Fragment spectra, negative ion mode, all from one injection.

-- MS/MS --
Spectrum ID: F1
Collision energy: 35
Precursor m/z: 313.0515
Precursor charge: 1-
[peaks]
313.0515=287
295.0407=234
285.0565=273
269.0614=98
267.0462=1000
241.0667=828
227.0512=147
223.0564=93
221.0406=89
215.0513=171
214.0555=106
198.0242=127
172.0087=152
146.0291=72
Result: Level 4: C8H13N2O11-. Retention time: 8.3 min.
Assigned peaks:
m/z 172.0087 C2H6NO8- loss of C6H7NO3
m/z 198.0242 C4H8NO8- loss of C4H5NO3
m/z 214.0555 C5H12NO8- loss of C3HNO3
m/z 215.0513 C4H11N2O8- loss of C4H2O3
m/z 221.0406 C6H9N2O7- loss of C2H4O4
m/z 223.0564 C6H11N2O7- loss of C2H2O4
m/z 227.0512 C5H11N2O8- loss of C3H2O3
m/z 241.0667 C6H13N2O8- loss of C2O3
m/z 267.0462 C7H11N2O9- loss of CH2O2
m/z 269.0614 C7H13N2O9- loss of CO2
m/z 285.0565 C7H13N2O10- loss of CO
m/z 295.0407 C8H11N2O10- loss of H2O
m/z 313.0515 C8H13N2O11- (precursor)

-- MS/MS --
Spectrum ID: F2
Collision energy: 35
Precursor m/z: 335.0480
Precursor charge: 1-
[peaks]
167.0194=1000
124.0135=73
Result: The ion is C10H7N8O6-. Retention time: 6.5 min.

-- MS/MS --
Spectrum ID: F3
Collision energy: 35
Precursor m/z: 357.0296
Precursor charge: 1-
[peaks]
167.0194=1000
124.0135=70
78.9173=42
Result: The ion is C10H6N8NaO6-. This ion alone may not settle the call. Retention time: 6.6 min.

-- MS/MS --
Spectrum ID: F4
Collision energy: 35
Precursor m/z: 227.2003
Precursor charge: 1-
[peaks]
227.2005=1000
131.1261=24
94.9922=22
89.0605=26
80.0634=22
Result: The ion is C14H27O2-. Retention time: 23.0 min.

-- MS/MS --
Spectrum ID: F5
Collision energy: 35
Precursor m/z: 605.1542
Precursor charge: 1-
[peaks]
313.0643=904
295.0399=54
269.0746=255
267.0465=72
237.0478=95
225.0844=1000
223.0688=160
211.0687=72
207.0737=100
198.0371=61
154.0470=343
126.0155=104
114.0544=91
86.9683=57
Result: The ion is C20H30N4NaO16-. This ion alone may not settle the call. Retention time: 10.0 min.

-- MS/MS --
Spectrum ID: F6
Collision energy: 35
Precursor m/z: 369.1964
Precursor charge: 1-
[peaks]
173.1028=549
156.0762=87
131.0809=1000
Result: The ion is C12H26N8NaO4-. This ion alone may not settle the call. Retention time: 12.5 min.

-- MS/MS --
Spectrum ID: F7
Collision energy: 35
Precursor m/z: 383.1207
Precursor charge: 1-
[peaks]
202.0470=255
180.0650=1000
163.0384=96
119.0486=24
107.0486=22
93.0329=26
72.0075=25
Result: Tyrosine, C9H11NO3, [2M+Na-2H]-, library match (level 2). SMILES NC(Cc1ccc(O)cc1)C(=O)O. Retention time: 6.1 min.
Assigned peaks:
m/z 93.0329 C4H6NaO-
m/z 119.0486 C6H8NaO-
m/z 163.0384 C7H8NaO3-
m/z 180.0650 C7H11NNaO3-
m/z 202.0470 C9H9NNaO3- loss of C9H11NO3

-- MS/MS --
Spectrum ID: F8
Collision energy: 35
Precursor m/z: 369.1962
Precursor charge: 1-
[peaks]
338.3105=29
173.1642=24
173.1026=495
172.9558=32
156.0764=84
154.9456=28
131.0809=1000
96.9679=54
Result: The ion is C12H26N8NaO4-. This ion alone may not settle the call. Retention time: 12.9 min.

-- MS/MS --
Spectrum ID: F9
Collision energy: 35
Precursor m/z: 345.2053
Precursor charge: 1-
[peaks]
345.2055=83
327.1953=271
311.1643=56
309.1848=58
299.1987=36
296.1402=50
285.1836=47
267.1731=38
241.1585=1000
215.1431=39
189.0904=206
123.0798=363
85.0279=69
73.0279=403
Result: C21H30O4, seen as [M-H]-. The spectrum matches Corticosterone, CC12CCC(=O)C=C1CCC1C2C(O)CC2(C)C(C(=O)CO)CCC12 (MSI level 2). Retention time: 2.3 min.
Assigned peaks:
m/z 215.1431 C15H19O- loss of C6H10O3
m/z 241.1585 C17H21O- loss of C4H8O3
m/z 309.1848 C21H25O2- loss of 2 H2O
m/z 311.1643 C20H23O3- loss of CH6O
m/z 327.1953 C21H27O3- loss of H2O
m/z 345.2055 C21H29O4- (precursor)

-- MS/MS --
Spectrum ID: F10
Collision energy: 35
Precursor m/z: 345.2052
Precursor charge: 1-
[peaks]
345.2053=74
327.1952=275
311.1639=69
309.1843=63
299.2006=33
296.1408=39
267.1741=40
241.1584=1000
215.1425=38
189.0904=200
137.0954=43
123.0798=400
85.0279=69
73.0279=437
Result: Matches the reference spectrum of Corticosterone. Formula C21H30O4, ion [M-H]-, structure CC12CCC(=O)C=C1CCC1C2C(O)CC2(C)C(C(=O)CO)CCC12. No standard was run, so an isomer is possible. Class: Steroids and steroid derivatives. Retention time: 1.8 min.
Assigned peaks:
m/z 215.1425 C15H19O- loss of C6H10O3
m/z 241.1584 C17H21O- loss of C4H8O3
m/z 267.1741 C19H23O- loss of C2H6O3
m/z 299.2006 C20H27O2- loss of CH2O2
m/z 309.1843 C21H25O2- loss of 2 H2O
m/z 311.1639 C20H23O3- loss of CH6O
m/z 327.1952 C21H27O3- loss of H2O
m/z 345.2053 C21H29O4- (precursor)

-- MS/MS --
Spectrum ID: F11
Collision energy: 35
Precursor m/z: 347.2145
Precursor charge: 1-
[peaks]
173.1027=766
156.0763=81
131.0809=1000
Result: The ion is C12H27N8O4-. Likely class: Carboxylic acids and derivatives. Retention time: 12.5 min.

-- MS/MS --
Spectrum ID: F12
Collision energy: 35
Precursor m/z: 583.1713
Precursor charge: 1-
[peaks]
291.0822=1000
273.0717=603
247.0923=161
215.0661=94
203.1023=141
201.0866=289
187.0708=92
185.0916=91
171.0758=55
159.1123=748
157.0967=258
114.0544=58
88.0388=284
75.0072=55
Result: The ion is C20H31N4O16-. Likely class: Carboxylic acids and derivatives. Retention time: 9.7 min.
Assigned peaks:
m/z 201.0866 C8H13N2O4-
m/z 203.1023 C8H15N2O4-
m/z 215.0661 C8H11N2O5-
m/z 247.0923 C9H15N2O6-
m/z 273.0717 C10H13N2O7-
m/z 291.0822 C10H15N2O8-

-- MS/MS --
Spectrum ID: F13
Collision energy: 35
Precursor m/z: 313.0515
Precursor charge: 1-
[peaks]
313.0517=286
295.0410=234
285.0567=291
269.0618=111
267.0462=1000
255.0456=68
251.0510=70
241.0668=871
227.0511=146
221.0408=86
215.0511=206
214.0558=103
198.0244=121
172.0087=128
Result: Formula only (level 4): ion C8H13N2O11-; adduct uncertain. Retention time: 7.9 min.
Assigned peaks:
m/z 172.0087 C2H6NO8- loss of C6H7NO3
m/z 198.0244 C4H8NO8- loss of C4H5NO3
m/z 214.0558 C5H12NO8- loss of C3HNO3
m/z 215.0511 C4H11N2O8- loss of C4H2O3
m/z 221.0408 C6H9N2O7- loss of C2H4O4
m/z 227.0511 C5H11N2O8- loss of C3H2O3
m/z 241.0668 C6H13N2O8- loss of C2O3
m/z 251.0510 C7H11N2O8- loss of CH2O3
m/z 255.0456 C6H11N2O9- loss of C2H2O2
m/z 267.0462 C7H11N2O9- loss of CH2O2
m/z 269.0618 C7H13N2O9- loss of CO2
m/z 285.0567 C7H13N2O10- loss of CO
m/z 295.0410 C8H11N2O10- loss of H2O
m/z 313.0517 C8H13N2O11- (precursor)

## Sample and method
Organism: Mus musculus
Instrument: Thermo Q Exactive Orbitrap
Material: maternal serum
Genotype: wild type dam
Health: normal pregnancy (euglycemic)
Time: embryonic day 15
Treatment: 13C-glucose infusion of dam for 3 hours
This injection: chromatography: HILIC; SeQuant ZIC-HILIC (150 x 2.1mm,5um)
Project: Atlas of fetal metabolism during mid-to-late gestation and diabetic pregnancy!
